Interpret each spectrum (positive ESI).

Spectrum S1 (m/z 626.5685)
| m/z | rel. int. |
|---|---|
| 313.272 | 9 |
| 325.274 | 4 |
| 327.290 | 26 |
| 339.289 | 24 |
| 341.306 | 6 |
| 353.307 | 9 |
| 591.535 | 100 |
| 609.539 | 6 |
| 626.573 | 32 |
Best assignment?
diacylglycerol; DG 35:1; C38H72O5; [M+NH4]+. RT 8.2 min.
Peak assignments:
- 325.274 C20H37O3+
- 327.290 C20H39O3+
- 339.289 C21H39O3+
- 341.306 C21H41O3+
- 353.307 C22H41O3+
- 591.535 C38H71O4+ loss of H2O + NH3
- 626.573 C38H76NO5+ (precursor)

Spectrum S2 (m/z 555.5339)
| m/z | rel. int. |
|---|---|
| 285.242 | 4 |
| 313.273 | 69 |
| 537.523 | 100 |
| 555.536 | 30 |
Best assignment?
Ion formula C35H71O4+; adduct and structure open. Likely class: Glycerolipids. RT 8.4 min.
Peak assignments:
- 285.242 C17H33O3+
- 313.273 C19H37O3+
- 537.523 C35H69O3+ loss of H2O
- 555.536 C35H71O4+ (precursor)

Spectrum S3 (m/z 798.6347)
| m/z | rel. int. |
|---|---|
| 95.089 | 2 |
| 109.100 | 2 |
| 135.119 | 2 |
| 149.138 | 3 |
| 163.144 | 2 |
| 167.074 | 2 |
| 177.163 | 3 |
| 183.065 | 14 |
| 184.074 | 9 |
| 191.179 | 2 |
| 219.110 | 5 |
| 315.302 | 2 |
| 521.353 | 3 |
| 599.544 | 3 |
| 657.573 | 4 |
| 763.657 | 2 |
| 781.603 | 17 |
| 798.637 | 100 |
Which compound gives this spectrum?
Level 3: PC O-38:3 | C46H88NO7P | [M+H]+. Only the total of carbons and double bonds is known. RT 8.3 min.
Peak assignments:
- 167.074 C12H9N+•
- 183.065 C9H11O4+
- 184.074 C5H15NO4P+
- 191.179 C14H23+
- 798.637 C46H89NO7P+ (precursor)

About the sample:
Source: Mus musculus
Study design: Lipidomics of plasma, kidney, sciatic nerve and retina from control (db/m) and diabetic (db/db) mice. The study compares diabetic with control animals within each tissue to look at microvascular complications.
Health: diabetic
Material: kidney
Genotype: db/db
Enos background: +/+
Project: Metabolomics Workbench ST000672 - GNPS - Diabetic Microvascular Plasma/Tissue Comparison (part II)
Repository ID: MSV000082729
